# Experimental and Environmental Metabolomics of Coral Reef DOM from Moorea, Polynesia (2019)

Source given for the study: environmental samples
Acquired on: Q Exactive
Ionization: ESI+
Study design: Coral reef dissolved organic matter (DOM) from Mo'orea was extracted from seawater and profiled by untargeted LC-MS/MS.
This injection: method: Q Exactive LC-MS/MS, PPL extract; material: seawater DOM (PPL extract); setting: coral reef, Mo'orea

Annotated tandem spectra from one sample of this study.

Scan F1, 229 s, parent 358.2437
87.0442 10 <C4H7O2+>
89.0598 100 <C4H9O2+>
133.0860 64 <C6H13O3+>
177.1123 19 <C8H17O4+>
217.0862 6
231.1018 7
249.1121 6
259.0969 7
263.0913 6
277.1075 13
295.1178 12
305.1022 12
305.1386 9
323.1130 25
323.1494 9
341.1245 15
341.2170 16 <C15H33O8+ (loss of NH3)>
358.2387 5
Interpretation: Likely formula C15H32O8 ([M+NH4]+, ion C15H36NO8+).
Ranked candidates for C15H32O8 [M+NH4]+: COCCOCCOCCOCCOCCOCCOCCO 8%; OCCCOCCOCCOCCOCCOCCOCCO 5%; not listed 87%

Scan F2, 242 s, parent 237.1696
98.0601 4
101.0599 6 <C5H9O2+>
103.0755 100 <C5H11O2+>
117.0912 14 <C6H13O2+>
124.0759 4
131.0857 4
149.0963 6 <C10H13O+ (loss of CH12O4)>
159.0807 4
161.1174 9 <C8H17O3+ (loss of C3H8O2)>
164.1072 9
173.0963 5
177.0903 7
191.1056 6
192.1021 9
219.1027 4
Interpretation: Likely formula C11H24O5 ([M+H]+, ion C11H25O5+). Likely class: Organooxygen compounds.

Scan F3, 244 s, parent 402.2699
87.0443 14 <C4H7O2+>
89.0599 100 <C4H9O2+>
133.0861 69 <C6H13O3+>
177.1124 16 <C8H17O4+>
261.1124 7
275.1281 7
289.1073 8
303.1230 12
321.0970 9
321.1336 13
331.1178 9
339.1074 7
339.1442 8
349.1285 18
367.1016 12
367.1392 19
385.1495 7
385.2437 10 <C17H37O9+ (loss of NH3)>
Interpretation: Likely formula C17H36O9 ([M+NH4]+, ion C17H40NO9+). Likely class: Organooxygen compounds.

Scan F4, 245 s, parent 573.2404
84.0445 37 <C4H6NO+>
116.0706 6 <C5H10NO2+>
122.0600 26 <C7H8NO+>
144.0656 100 <C6H10NO3+>
150.0550 53 <C8H8NO2+>
161.0921 9 <C6H13N2O3+>
182.0812 85 <C9H12NO3+>
209.0922 13 <C10H13N2O3+>
210.0762 32 <C10H12NO4+>
227.1027 28 <C10H15N2O4+>
255.0976 18 <C11H15N2O5+>
269.1133 34 <C12H17N2O5+>
287.1238 7 <C12H19N2O6+>
353.1345 7 <C16H21N2O7+>
370.1610 6 <C16H24N3O7+>
481.1932 13 <C21H29N4O9+ (loss of C3H8O3)>
513.2192 14 <C22H33N4O10+ (loss of C2H4O2)>
541.2142 6 <C23H33N4O11+ (loss of CH4O)>
Interpretation: Composition C24H37N4O12+; not identified further.

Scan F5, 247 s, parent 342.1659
84.0810 10 <C5H10N+>
87.0442 100 <C4H7O2+>
89.0598 17 <C4H9O2+>
99.0441 9 <C5H7O2+>
103.0391 13 <C4H7O3+>
117.0547 13 <C5H9O3+>
163.1330 14 <C8H19O3+>
251.1040 10
261.1119 9
264.1319 9
265.1192 10 <C13H17N2O4+ (loss of C2H7NO2)>
279.1231 9
282.1449 26 <C13H20N3O4+ (loss of C2H4O2)>
300.1552 10 <C13H22N3O5+ (loss of C2H2O)>
307.1174 16
324.1543 27
325.1278 17
342.1647 36 <precursor>
Interpretation: Tentative composition C15H24N3O6+.

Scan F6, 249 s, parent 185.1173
79.0544 21 <C6H7+>
81.0701 26 <C6H9+>
85.0649 100 <C5H9O+>
91.0543 10 <C7H7+ (loss of C3H10O3)>
93.0699 12 <C7H9+ (loss of C3H8O3)>
95.0856 16 <C7H11+ (loss of C3H6O3)>
97.0649 11 <C6H9O+ (loss of C4H8O2)>
97.1012 19 <C7H13+ (loss of C3H4O3)>
107.0856 72 <C8H11+ (loss of C2H6O3)>
109.0649 82 <C7H9O+ (loss of C3H8O2)>
121.1012 35 <C9H13+ (loss of CH2O2 + H2O)>
123.0805 19 <C8H11O+ (loss of C2H6O2)>
125.0598 13 <C7H9O2+ (loss of C3H8O)>
125.0961 36 <C8H13O+ (loss of C2H4O2)>
131.0856 31 <C10H11+ (loss of 3 H2O)>
139.1118 10 <C9H15O+ (loss of CH2O2)>
149.0962 42 <C10H13O+ (loss of 2 H2O)>
167.1067 73 <C10H15O2+ (loss of H2O)>
Interpretation: Likely formula C10H16O3 ([M+H]+, ion C10H17O3+).
Ranked candidates for C10H16O3 [M+H]+: 3-isopropenyl-6-oxoheptanoic acid, C=C(C)C(CCC(C)=O)CC(=O)O 14%; not listed 86%

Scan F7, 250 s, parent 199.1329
79.0545 12 <C6H7+>
81.0701 13 <C6H9+>
85.0650 100 <C5H9O+>
93.0700 20 <C7H9+>
95.0492 14 <C6H7O+>
95.0856 11 <C7H11+>
97.0649 8 <C6H9O+>
107.0856 46 <C8H11+ (loss of C3H8O3)>
109.0649 43 <C7H9O+ (loss of C4H10O2)>
121.1013 26 <C9H13+ (loss of C2H6O3)>
123.0805 42 <C8H11O+ (loss of C3H8O2)>
125.0962 32 <C8H13O+ (loss of C3H6O2)>
131.0856 23 <C10H11+ (loss of CH8O3)>
139.0755 10 <C8H11O2+ (loss of C3H8O)>
139.1119 18 <C9H15O+ (loss of C2H4O2)>
149.0963 39 <C10H13O+ (loss of CH6O2)>
167.1068 54 <C10H15O2+ (loss of CH4O)>
181.0860 8
Interpretation: Likely formula C11H18O3 ([M+H]+, ion C11H19O3+).

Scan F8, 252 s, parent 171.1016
83.0857 22 <C6H11+ (loss of C3H4O3)>
93.0700 29 <C7H9+ (loss of C2H6O3)>
100.1121 4
107.0856 33 <C8H11+ (loss of CH2O2 + H2O)>
111.0805 100 <C7H11O+ (loss of C2H4O2)>
125.0962 68 <C8H13O+ (loss of CH2O2)>
153.0912 21 <C9H13O2+ (loss of H2O)>
Interpretation: Likely formula C9H14O3 ([M+H]+, ion C9H15O3+). Likely class: Lactones.

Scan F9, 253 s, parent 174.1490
79.0545 14 <C6H7+ (loss of C3H13NO2)>
81.0701 47 <C6H9+ (loss of C3H11NO2)>
83.0493 14 <C5H7O+ (loss of C4H13NO)>
86.0602 11 <C4H8NO+ (loss of C5H12O)>
93.0700 42 <C7H9+ (loss of C2H11NO2)>
95.0856 26 <C7H11+ (loss of C2H9NO2)>
97.0649 29 <C6H9O+ (loss of C3H11NO)>
97.1013 52 <C7H13+ (loss of C2H7NO2)>
100.0758 15 <C5H10NO+ (loss of C4H10O)>
111.1169 21 <C8H15+ (loss of CH5NO2)>
114.0914 4 <C6H12NO+ (loss of C3H8O)>
114.1278 7 <C7H16N+ (loss of C2H4O2)>
121.1013 74 <C9H13+ (loss of 2 H2O + NH3)>
139.1118 100 <C9H15O+ (loss of H2O + NH3)>
156.1385 22 <C9H18NO+ (loss of H2O)>
157.1225 5 <C9H17O2+ (loss of NH3)>
174.1491 4 <precursor>
Interpretation: Composition C9H20NO2+; not identified further. Likely class: Fatty Acyls.

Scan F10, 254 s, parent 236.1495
83.0493 7 <C5H7O+>
101.0598 48 <C5H9O2+>
111.0441 67 <C6H7O2+>
129.0547 100 <C6H9O3+>
147.0652 99 <C6H11O4+ (loss of C4H11NO)>
Interpretation: Composition C10H22NO5+; not identified further.

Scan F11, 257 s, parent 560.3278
83.0494 12 <C5H7O+>
87.0442 47 <C4H7O2+>
89.0598 100 <C4H9O2+>
95.0491 8 <C6H7O+>
99.0441 47 <C5H7O2+>
111.0441 27 <C6H7O2+>
125.0598 13 <C7H9O2+>
129.0546 8 <C6H9O3+>
131.0704 8 <C6H11O3+>
133.0860 65 <C6H13O3+>
137.0597 9 <C8H9O2+>
155.0704 25 <C8H11O3+>
173.0810 12 <C8H13O4+>
177.1121 12 <C8H17O4+>
195.1223 7 <C8H19O5+>
199.0957 6 <C10H15O4+>
305.1602 6 <C14H25O7+>
543.3017 28 <C24H47O13+ (loss of NH3)>
Interpretation: Likely formula C24H46O13 ([M+NH4]+, ion C24H50NO13+).

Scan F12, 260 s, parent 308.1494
202.1224 5 <C13H16NO+>
216.1013 5 <C13H14NO2+ (loss of C3H8O3)>
230.1177 28 <C14H16NO2+ (loss of C2H6O3)>
244.0967 5 <C14H14NO3+ (loss of C2H8O2)>
246.1128 6 <C14H16NO3+ (loss of C2H6O2)>
248.1277 5 <C14H18NO3+ (loss of C2H4O2)>
258.1123 7 <C15H16NO3+ (loss of CH6O2)>
262.1085 5 <C14H16NO4+ (loss of C2H6O)>
262.1438 12 <C15H20NO3+ (loss of CH2O2)>
276.1229 21 <C15H18NO4+ (loss of CH4O)>
285.0703 16
290.1044 13
290.1385 100 <C16H20NO4+ (loss of H2O)>
291.1348 10
308.1494 100 <precursor>
Interpretation: Likely formula C16H21NO5 ([M+H]+, ion C16H22NO5+).

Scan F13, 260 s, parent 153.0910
91.0543 9 <C7H7+ (loss of C2H6O2)>
93.0336 5 <C6H5O+ (loss of C3H8O)>
93.0699 74 <C7H9+ (loss of C2H4O2)>
95.0491 7 <C6H7O+ (loss of C3H6O)>
107.0855 8 <C8H11+ (loss of CH2O2)>
109.0649 8 <C7H9O+ (loss of C2H4O)>
111.0441 38 <C6H7O2+ (loss of C3H6)>
111.0804 100 <C7H11O+ (loss of C2H2O)>
125.0597 24 <C7H9O2+ (loss of C2H4)>
125.0960 5 <C8H13O+ (loss of CO)>
135.0804 7 <C9H11O+ (loss of H2O)>
153.0910 16 <precursor>
Interpretation: Composition C9H13O2+; not identified further.

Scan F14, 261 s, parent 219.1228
83.0493 15 <C5H7O+>
101.0598 100 <C5H9O2+>
111.0441 89 <C6H7O2+>
129.0547 96 <C6H9O3+ (loss of C4H10O2)>
147.0652 74 <C6H11O4+ (loss of C4H8O)>
Interpretation: Likely formula C10H18O5 ([M+H]+, ion C10H19O5+).
Ranked candidates for C10H18O5 [M+H]+: 6-(2-hydroxybutoxy)-6-oxohexanoic acid, CCC(O)COC(=O)CCCCC(=O)O 7%; 6-(3-hydroxybutoxy)-6-oxohexanoic acid, CC(O)CCOC(=O)CCCCC(=O)O 6%; AA-BD linear, O=C(O)CCCCC(=O)OCCCCO 5%; not listed 82%

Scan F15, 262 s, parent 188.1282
83.0857 24 <C6H11+>
93.0700 16 <C7H9+ (loss of C2H9NO3)>
107.0856 14 <C8H11+ (loss of CH7NO3)>
111.0805 100 <C7H11O+ (loss of C2H7NO2)>
125.0962 87 <C8H13O+ (loss of CH5NO2)>
153.0911 52 <C9H13O2+ (loss of H2O + NH3)>
171.1017 16 <C9H15O3+ (loss of NH3)>
Interpretation: Composition C9H18NO3+; not identified further.

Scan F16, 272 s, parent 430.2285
87.0442 15 <C4H7O2+>
89.0598 10 <C4H9O2+>
103.0390 45 <C4H7O3+>
103.0754 8 <C5H11O2+>
117.0547 100 <C5H9O3+>
127.0754 5 <C7H11O2+>
133.0860 6 <C6H13O3+>
147.0653 4 <C6H11O4+>
161.0810 10 <C7H13O4+>
349.1285 4
377.1232 5
395.1339 7
Interpretation: Likely formula C17H32O11 ([M+NH4]+, ion C17H36NO11+). Likely class: Carboxylic acids and derivatives.
Ranked candidates for C17H32O11 [M+NH4]+: COC(=O)COCCOCCOCCOCCOCCOCCOCC(=O)O 44%; not listed 56%

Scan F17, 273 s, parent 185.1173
79.0544 11 <C6H7+>
81.0701 10 <C6H9+>
93.0699 21 <C7H9+ (loss of C3H8O3)>
95.0492 6 <C6H7O+ (loss of C4H10O2)>
95.0856 7 <C7H11+ (loss of C3H6O3)>
99.0441 9 <C5H7O2+ (loss of C5H10O)>
105.0700 11 <C8H9+ (loss of C2H8O3)>
107.0856 100 <C8H11+ (loss of C2H6O3)>
109.0649 38 <C7H9O+ (loss of C3H8O2)>
111.0441 15 <C6H7O2+ (loss of C4H10O)>
121.1012 50 <C9H13+ (loss of CH2O2 + H2O)>
125.0598 7 <C7H9O2+ (loss of C3H8O)>
125.0962 14 <C8H13O+ (loss of C2H4O2)>
131.0856 9 <C10H11+ (loss of 3 H2O)>
139.1118 15 <C9H15O+ (loss of CH2O2)>
149.0962 67 <C10H13O+ (loss of 2 H2O)>
153.0911 11
167.1068 58 <C10H15O2+ (loss of H2O)>
Interpretation: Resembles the [M+H]+ spectrum of Loliolide (CC1(C)CC(O)CC2(C)OC(=O)C=C12, m/z 197.1172); the precursor differs by -C. That gives C10H16O3 ([M+H]+). Treat the relationship as a lead only.

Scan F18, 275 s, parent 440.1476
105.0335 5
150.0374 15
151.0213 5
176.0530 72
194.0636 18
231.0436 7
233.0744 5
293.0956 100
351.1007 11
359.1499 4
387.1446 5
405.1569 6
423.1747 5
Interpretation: Unknown.

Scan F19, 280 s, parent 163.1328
89.0598 62 <C4H9O2+ (loss of C4H10O)>
117.0547 8
117.0911 100 <C6H13O2+ (loss of C2H6O)>
Interpretation: Likely formula C8H18O3 ([M+H]+, ion C8H19O3+).
Ranked candidates for C8H18O3 [M+H]+: Diethylene glycol diethyl ether, CCOCCOCCOCC 16%; 2,2-diethoxy-1-methoxypropane, CCOC(C)(COC)OCC 12%; 1,1,2-triethoxyethane, CCOCC(OCC)OCC 5%; 1,1-diethoxy-3-methoxypropane, CCOC(CCOC)OCC 3%; 1,1-diethoxy-2-methoxypropane, CCOC(OCC)C(C)OC 3%; not listed 61%

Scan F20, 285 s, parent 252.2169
117.0911 26 <C6H13O2+>
118.0944 16
131.1068 100 <C7H15O2+>
207.1593 82 <C10H23O4+ (loss of C2H7N)>
234.1127 5
252.2184 5 <precursor>
Interpretation: Likely formula C12H26O4 ([M+NH4]+, ion C12H30NO4+).

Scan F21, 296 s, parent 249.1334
83.0493 22 <C5H7O+>
87.0442 5 <C4H7O2+>
97.0649 12 <C6H9O+>
101.0598 4 <C5H9O2+>
111.0442 100 <C6H7O2+>
115.0755 68 <C6H11O2+>
124.0759 7
126.0914 9
129.0547 42 <C6H9O3+>
143.0704 48 <C7H11O3+>
155.0704 47 <C8H11O3+ (loss of C3H10O3)>
161.0811 40 <C7H13O4+ (loss of C4H8O2)>
173.0811 34 <C8H13O4+ (loss of C3H8O2)>
187.0967 42 <C9H15O4+ (loss of C2H6O2)>
189.0900 5
199.0969 5 <C10H15O4+ (loss of CH6O2)>
217.1086 41
Interpretation: Likely formula C11H20O6 ([M+H]+, ion C11H21O6+).
Ranked candidates for C11H20O6 [M+H]+: 6-O-[2-(2-hydroxyethoxy)ethyl] 1-O-methyl hexanedioate, COC(=O)CCCCC(=O)OCCOCCO (in silico) 13%; O=C(O)CCCCCC(=O)OCCOCCO (in silico) 4%; not listed 83%

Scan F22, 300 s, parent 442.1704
301.1071 35 <C17H17O5+>
301.1435 33 <C18H21O4+>
315.1226 43 <C18H19O5+>
329.1016 36 <C18H17O6+>
329.1383 36 <C19H21O5+>
343.1171 36 <C19H19O6+ (loss of CH9NO4)>
343.1547 46
347.1125 45 <C18H19O7+ (loss of C2H9NO3)>
361.1278 65 <C19H21O7+ (loss of CH7NO3)>
361.1655 48
371.1492 41
375.1068 35 <C19H19O8+ (loss of CH9NO2)>
379.1388 58 <C19H23O8+ (loss of CH5NO2)>
389.1217 54
389.1601 69
407.1331 100 <C20H23O9+ (loss of H2O + NH3)>
407.1720 74
425.1355 49
Interpretation: Likely formula C20H24O10 ([M+NH4]+, ion C20H28NO10+).

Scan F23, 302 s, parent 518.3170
83.0495 5 <C5H7O+>
87.0442 86 <C4H7O2+>
89.0598 100 <C4H9O2+>
95.0492 10 <C6H7O+>
99.0442 7 <C5H7O2+>
103.0391 8 <C4H7O3+>
109.0649 5 <C7H9O+>
111.0442 14 <C6H7O2+>
113.0597 7 <C6H9O2+>
117.0546 9 <C5H9O3+>
127.0755 10 <C7H11O2+>
131.0703 6 <C6H11O3+>
133.0860 60 <C6H13O3+>
137.0600 8 <C8H9O2+>
155.0706 9 <C8H11O3+>
157.0868 5 <C8H13O3+>
177.1123 10 <C8H17O4+>
195.1228 6 <C8H19O5+>
Interpretation: Likely formula C22H44O12 ([M+NH4]+, ion C22H48NO12+).

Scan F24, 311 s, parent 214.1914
81.0702 1 <C6H9+>
85.0762 5 <C4H9N2+>
91.0310 1
95.0856 1 <C7H11+>
109.1012 1 <C8H13+>
112.0868 1 <C5H10N3+>
116.0708 1
152.1437 1 <C10H18N+ (loss of CH6N2O)>
154.1591 14 <C10H20N+ (loss of CH4N2O)>
155.1431 1 <C10H19O+ (loss of CH5N3)>
167.1543 3 <C10H19N2+ (loss of CH5NO)>
179.0705 2
179.1067 1
179.1544 2 <C11H19N2+ (loss of H2O + NH3)>
196.1810 10 <C11H22N3+ (loss of H2O)>
197.0808 2
197.1174 2
214.1915 100 <precursor>
Interpretation: Likely formula C11H23N3O ([M+H]+, ion C11H24N3O+).

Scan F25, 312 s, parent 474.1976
89.0598 100 <C4H9O2+>
133.0860 68 <C6H13O3+>
177.1126 19 <C8H17O4+>
301.1073 24
315.1224 20 <C18H19O5+>
319.1181 22
329.1021 18 <C18H17O6+>
333.1333 20 <C18H21O6+>
343.1176 21 <C19H19O6+>
347.1128 19 <C18H19O7+>
361.1282 34 <C19H21O7+>
375.1443 22 <C20H23O7+ (loss of CH9NO4)>
379.1392 32 <C19H23O8+ (loss of C2H9NO3)>
389.1206 21
393.1564 36
407.1343 29 <C20H23O9+ (loss of CH9NO2)>
421.1464 36
439.1612 45 <C21H27O10+ (loss of H2O + NH3)>
Interpretation: Likely formula C21H28O11 ([M+NH4]+, ion C21H32NO11+).

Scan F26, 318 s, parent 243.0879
109.0649 1
119.0856 1 <C9H11+>
123.0805 2
137.0961 1
147.0805 1 <C10H11O+ (loss of C2N4O)>
151.0754 1
165.0911 2
172.0870 17 <C10H10N3+ (loss of C2HNO2)>
174.1027 1
183.1015 1
190.0974 1
193.0860 1
198.0661 3 <C11H8N3O+ (loss of CH3NO)>
200.0818 3 <C11H10N3O+ (loss of HNCO)>
211.0961 1
216.0770 16 <C11H10N3O2+ (loss of HCN)>
218.0927 1
243.0878 100 <precursor>
Interpretation: Best structure, with high confidence: lumichrome, Cc1cc2nc3[nH]c(=O)[nH]c(=O)c3nc2cc1C (C12H10N4O2, [M+H]+).
Ranked candidates for C12H10N4O2 [M+H]+: lumichrome, Cc1cc2nc3[nH]c(=O)[nH]c(=O)c3nc2cc1C 90%; not listed 10%

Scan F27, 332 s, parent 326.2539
115.0755 8 <C6H11O2+>
117.0911 100 <C6H13O2+>
163.1329 5 <C8H19O3+>
175.1330 32 <C9H19O3+>
193.1435 8 <C9H21O4+>
233.1748 6 <C12H25O4+ (loss of C3H11NO2)>
291.1227 6
309.1332 6
309.2273 42 <C15H33O6+ (loss of NH3)>
Interpretation: Likely formula C15H32O6 ([M+NH4]+, ion C15H36NO6+). Likely class: Organooxygen compounds.

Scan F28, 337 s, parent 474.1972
87.0441 67 <C4H7O2+>
89.0598 100 <C4H9O2+>
133.0859 67 <C6H13O3+>
273.1123 48
315.1228 46 <C18H19O5+>
319.1176 51
333.1339 50 <C18H21O6+>
343.1177 58 <C19H19O6+>
347.1121 57 <C18H19O7+>
361.1281 84 <C19H21O7+>
375.1438 57 <C20H23O7+ (loss of CH9NO4)>
379.1393 87 <C19H23O8+ (loss of C2H9NO3)>
389.1186 63
393.1548 84 <C20H25O8+ (loss of CH7NO3)>
407.1319 81
421.1419 80
425.1436 62 <C20H25O10+ (loss of CH7NO)>
439.1572 88
Interpretation: Likely formula C21H28O11 ([M+NH4]+, ion C21H32NO11+).

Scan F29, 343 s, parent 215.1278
83.0493 22 <C5H7O+>
95.0856 13 <C7H11+>
97.0649 15 <C6H9O+>
99.0441 8 <C5H7O2+>
101.0598 10 <C5H9O2+>
105.0699 17 <C8H9+>
111.0441 100 <C6H7O2+>
115.0754 43 <C6H11O2+>
123.0805 75 <C8H11O+ (loss of C3H8O3)>
129.0547 58 <C6H9O3+ (loss of C5H10O)>
133.0648 7 <C9H9O+ (loss of C2H10O3)>
137.0962 8 <C9H13O+ (loss of C2H6O3)>
143.0704 39 <C7H11O3+ (loss of C4H8O)>
151.0755 84 <C9H11O2+ (loss of C2H8O2)>
161.0810 31 <C7H13O4+ (loss of C4H6)>
165.0912 15 <C10H13O2+ (loss of CH6O2)>
183.1017 18 <C10H15O3+ (loss of CH4O)>
215.1277 13 <precursor>
Interpretation: Composition C11H19O4+; not identified further.
